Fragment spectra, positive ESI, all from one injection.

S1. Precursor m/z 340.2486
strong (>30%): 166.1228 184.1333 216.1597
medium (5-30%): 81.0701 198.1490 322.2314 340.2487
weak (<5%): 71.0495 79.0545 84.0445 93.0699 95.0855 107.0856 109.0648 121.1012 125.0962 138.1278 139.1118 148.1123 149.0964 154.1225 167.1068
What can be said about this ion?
The ion is C19H34NO4+. It comes off at 263 s.
Assigned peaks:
81.0701 C6H9+
109.0648 C7H9O+
138.1278 C9H16N+
166.1228 C10H16NO+ loss of C9H18O3
167.1068 C10H15O2+ loss of C9H19NO2
184.1333 C10H18NO2+ loss of C9H16O2
198.1490 C11H20NO2+ loss of C8H14O2
216.1597 C11H22NO3+ loss of C8H12O
340.2487 C19H34NO4+ (precursor)

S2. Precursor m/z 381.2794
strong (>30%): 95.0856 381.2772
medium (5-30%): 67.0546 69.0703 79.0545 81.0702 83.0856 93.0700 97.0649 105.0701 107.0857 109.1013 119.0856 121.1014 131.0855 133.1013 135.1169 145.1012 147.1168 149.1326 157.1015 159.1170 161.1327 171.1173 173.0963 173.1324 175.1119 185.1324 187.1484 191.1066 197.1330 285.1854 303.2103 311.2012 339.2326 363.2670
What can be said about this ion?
The ion is C26H37O2+. It comes off at 270 s.
Assigned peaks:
67.0546 C5H7+
69.0703 C5H9+
79.0545 C6H7+
81.0702 C6H9+
83.0856 C6H11+
93.0700 C7H9+
95.0856 C7H11+
97.0649 C6H9O+
105.0701 C8H9+
107.0857 C8H11+
109.1013 C8H13+
119.0856 C9H11+
149.1326 C11H17+
157.1015 C12H13+
159.1170 C12H15+
161.1327 C12H17+
171.1173 C13H15+
173.0963 C12H13O+
173.1324 C13H17+
175.1119 C12H15O+
185.1324 C14H17+ loss of C12H20O2
187.1484 C14H19+ loss of C12H18O2
191.1066 C12H15O2+ loss of C14H22
197.1330 C15H17+ loss of C11H20O2
285.1854 C19H25O2+ loss of C7H12
303.2103 C23H27+ loss of C3H10O2
311.2012 C21H27O2+ loss of C5H10
339.2326 C23H31O2+ loss of C3H6
381.2772 C26H37O2+ (precursor)

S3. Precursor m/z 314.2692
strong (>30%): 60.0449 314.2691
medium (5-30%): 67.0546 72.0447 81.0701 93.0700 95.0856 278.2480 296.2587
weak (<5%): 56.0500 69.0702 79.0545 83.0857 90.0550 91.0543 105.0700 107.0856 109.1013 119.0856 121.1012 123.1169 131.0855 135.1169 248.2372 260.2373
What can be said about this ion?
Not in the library, but it fragments like 3-hydroxyhexadecanoyl glycine (CCCCCCCCCCCCCC(O)CC(=O)NCC(=O)O) offset by -15.9949 = -O. So [M+H]+ of C18H35NO3. The scaffold is a hypothesis. It comes off at 275 s.
Assigned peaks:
60.0449 C2H6NO+
67.0546 C5H7+
69.0702 C5H9+
79.0545 C6H7+
81.0701 C6H9+
83.0857 C6H11+
93.0700 C7H9+
95.0856 C7H11+
107.0856 C8H11+
109.1013 C8H13+
123.1169 C9H15+ loss of C9H21NO3
296.2587 C18H34NO2+ loss of H2O
314.2691 C18H36NO3+ (precursor)

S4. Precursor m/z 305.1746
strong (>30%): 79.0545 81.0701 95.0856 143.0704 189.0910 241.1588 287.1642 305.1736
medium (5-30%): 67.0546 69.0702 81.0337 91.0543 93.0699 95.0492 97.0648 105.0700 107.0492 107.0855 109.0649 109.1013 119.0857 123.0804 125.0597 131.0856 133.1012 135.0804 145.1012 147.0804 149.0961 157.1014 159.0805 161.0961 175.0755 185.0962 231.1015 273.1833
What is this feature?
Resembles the [M+H-H2O]+ spectrum of 12,15-dihydroxy-7-methyl-8-oxabicyclo[11.3.0]hexadeca-2,10-dien-9-one (CC1CCCC=CC2CC(O)CC2C(O)C=CC(=O)O1, m/z 263.1642); the precursor differs by +C2H2O. That gives C18H25O4+. The scaffold is a hypothesis. It comes off at 290 s.
Assigned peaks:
67.0546 C5H7+
69.0702 C5H9+
79.0545 C6H7+
81.0337 C5H5O+
81.0701 C6H9+
91.0543 C7H7+
93.0699 C7H9+
95.0492 C6H7O+
95.0856 C7H11+
97.0648 C6H9O+
105.0700 C8H9+
107.0492 C7H7O+ loss of C11H18O3
107.0855 C8H11+ loss of C10H14O4
109.0649 C7H9O+ loss of C11H16O3
109.1013 C8H13+ loss of C10H12O4
119.0857 C9H11+ loss of C9H14O4
123.0804 C8H11O+ loss of C10H14O3
125.0597 C7H9O2+ loss of C11H16O2
135.0804 C9H11O+ loss of C9H14O3
147.0804 C10H11O+ loss of C8H14O3
149.0961 C10H13O+ loss of C8H12O3
157.1014 C12H13+ loss of C6H12O4
159.0805 C11H11O+ loss of C7H14O3
161.0961 C11H13O+ loss of C7H12O3
175.0755 C11H11O2+ loss of C7H14O2
185.0962 C13H13O+ loss of C5H12O3
189.0910 C12H13O2+ loss of C6H12O2
241.1588 C17H21O+ loss of CH2O2 + H2O
287.1642 C18H23O3+ loss of H2O
305.1736 C18H25O4+ (precursor)

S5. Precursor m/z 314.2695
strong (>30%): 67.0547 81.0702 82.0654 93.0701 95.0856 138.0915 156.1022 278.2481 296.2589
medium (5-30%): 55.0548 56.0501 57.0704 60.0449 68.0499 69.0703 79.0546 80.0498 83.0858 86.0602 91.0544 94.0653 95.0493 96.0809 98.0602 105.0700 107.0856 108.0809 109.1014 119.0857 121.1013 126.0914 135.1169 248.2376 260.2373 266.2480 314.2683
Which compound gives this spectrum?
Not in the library, but it fragments like SPB 17:1;O2 offset by +27.9949 = +CO. Likely C18H35NO3, observed as [M+H]+. The formula is firmer than the structure. It comes off at 301 s.
Assigned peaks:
55.0548 C4H7+
56.0501 C3H6N+
57.0704 C4H9+
60.0449 C2H6NO+
67.0547 C5H7+
68.0499 C4H6N+
69.0703 C5H9+
79.0546 C6H7+
81.0702 C6H9+
82.0654 C5H8N+
83.0858 C6H11+
86.0602 C4H8NO+
91.0544 C7H7+
93.0701 C7H9+
95.0493 C6H7O+
95.0856 C7H11+
96.0809 C6H10N+
98.0602 C5H8NO+
107.0856 C8H11+
109.1014 C8H13+
138.0915 C8H12NO+ loss of C10H24O2
248.2376 C17H30N+ loss of CH6O3
266.2480 C17H32NO+ loss of CH4O2
278.2481 C18H32NO+ loss of 2 H2O
296.2589 C18H34NO2+ loss of H2O
314.2683 C18H36NO3+ (precursor)

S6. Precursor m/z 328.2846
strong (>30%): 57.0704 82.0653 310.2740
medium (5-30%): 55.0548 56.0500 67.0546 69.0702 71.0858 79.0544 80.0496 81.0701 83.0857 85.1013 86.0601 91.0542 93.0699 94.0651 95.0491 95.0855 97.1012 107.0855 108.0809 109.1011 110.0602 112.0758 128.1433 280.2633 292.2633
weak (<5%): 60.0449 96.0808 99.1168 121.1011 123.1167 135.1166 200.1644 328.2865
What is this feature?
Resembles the [M+H]+ spectrum of SPB 17:1;O2 (m/z 286.2741); the precursor differs by +C2H2O. Formula C19H37NO3, [M+H]+. The formula is firmer than the structure. It comes off at 308 s.
Assigned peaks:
55.0548 C4H7+
56.0500 C3H6N+
57.0704 C4H9+
60.0449 C2H6NO+
67.0546 C5H7+
69.0702 C5H9+
71.0858 C5H11+
79.0544 C6H7+
81.0701 C6H9+
82.0653 C5H8N+
83.0857 C6H11+
85.1013 C6H13+
86.0601 C4H8NO+
91.0542 C7H7+
93.0699 C7H9+
95.0491 C6H7O+
95.0855 C7H11+
96.0808 C6H10N+
97.1012 C7H13+
107.0855 C8H11+
109.1011 C8H13+
110.0602 C6H8NO+
112.0758 C6H10NO+
123.1167 C9H15+
280.2633 C18H34NO+ loss of CH4O2
292.2633 C19H34NO+ loss of 2 H2O
310.2740 C19H36NO2+ loss of H2O
328.2865 C19H38NO3+ (precursor)

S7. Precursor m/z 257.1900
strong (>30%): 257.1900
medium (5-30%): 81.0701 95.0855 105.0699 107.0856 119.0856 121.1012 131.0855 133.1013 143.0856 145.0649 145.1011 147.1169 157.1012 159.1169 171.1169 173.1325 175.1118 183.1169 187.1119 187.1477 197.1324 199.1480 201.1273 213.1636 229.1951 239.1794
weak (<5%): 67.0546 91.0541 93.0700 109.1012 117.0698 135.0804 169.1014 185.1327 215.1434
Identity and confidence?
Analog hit: 7-hydroxy-10-(hydroxymethyl)-4,8,11,15-tetramethylbicyclo[11.2.0]pentadeca-4,8,14-trien-6-one | CC1=CC(=O)C(O)C(C)=CC(CO)C(C)CC2C=C(C)C2CC1 | [M+H-2H2O]+ | delta -26.0157 | -C2H2. That gives C18H25O+. The scaffold is a hypothesis. It comes off at 317 s.
Assigned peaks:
67.0546 C5H7+ loss of C13H18O
81.0701 C6H9+ loss of C12H16O
93.0700 C7H9+ loss of C11H16O
95.0855 C7H11+ loss of C11H14O
105.0699 C8H9+ loss of C10H16O
107.0856 C8H11+ loss of C10H14O
109.1012 C8H13+ loss of C10H12O
119.0856 C9H11+ loss of C9H14O
135.0804 C9H11O+ loss of C9H14
143.0856 C11H11+ loss of C7H14O
157.1012 C12H13+ loss of C6H12O
159.1169 C12H15+ loss of C6H10O
169.1014 C13H13+ loss of C5H12O
171.1169 C13H15+ loss of C5H10O
173.1325 C13H17+ loss of C5H8O
175.1118 C12H15O+ loss of C6H10
183.1169 C14H15+ loss of C4H10O
185.1327 C14H17+ loss of C4H8O
187.1119 C13H15O+ loss of C5H10
187.1477 C14H19+ loss of C4H6O
197.1324 C15H17+ loss of C3H8O
199.1480 C15H19+ loss of C3H6O
201.1273 C14H17O+ loss of C4H8
213.1636 C16H21+ loss of C2H4O
215.1434 C15H19O+ loss of C3H6
229.1951 C17H25+ loss of CO
239.1794 C18H23+ loss of H2O
257.1900 C18H25O+ (precursor)

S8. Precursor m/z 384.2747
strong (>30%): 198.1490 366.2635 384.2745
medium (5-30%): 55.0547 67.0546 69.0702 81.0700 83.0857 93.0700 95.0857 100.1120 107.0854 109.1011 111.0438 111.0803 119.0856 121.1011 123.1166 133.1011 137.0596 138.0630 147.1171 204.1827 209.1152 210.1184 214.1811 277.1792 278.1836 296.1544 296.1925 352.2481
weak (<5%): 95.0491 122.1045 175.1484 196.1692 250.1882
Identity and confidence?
Ion C21H38NO5+, likely [M+H]+ of C21H37NO5; structure open. It comes off at 321 s.
Assigned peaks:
55.0547 C4H7+
67.0546 C5H7+
69.0702 C5H9+
81.0700 C6H9+
83.0857 C6H11+
93.0700 C7H9+
95.0491 C6H7O+
95.0857 C7H11+
100.1120 C6H14N+
107.0854 C8H11+
109.1011 C8H13+
111.0438 C6H7O2+
111.0803 C7H11O+
119.0856 C9H11+
123.1166 C9H15+
137.0596 C8H9O2+
175.1484 C13H19+
196.1692 C12H22NO+ loss of C9H16O4
198.1490 C11H20NO2+ loss of C10H18O3
214.1811 C12H24NO2+ loss of C9H14O3
352.2481 C20H34NO4+ loss of CH4O
366.2635 C21H36NO4+ loss of H2O
384.2745 C21H38NO5+ (precursor)

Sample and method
Source given for the study: environmental samples
Acquired on: Q Exactive
Preparation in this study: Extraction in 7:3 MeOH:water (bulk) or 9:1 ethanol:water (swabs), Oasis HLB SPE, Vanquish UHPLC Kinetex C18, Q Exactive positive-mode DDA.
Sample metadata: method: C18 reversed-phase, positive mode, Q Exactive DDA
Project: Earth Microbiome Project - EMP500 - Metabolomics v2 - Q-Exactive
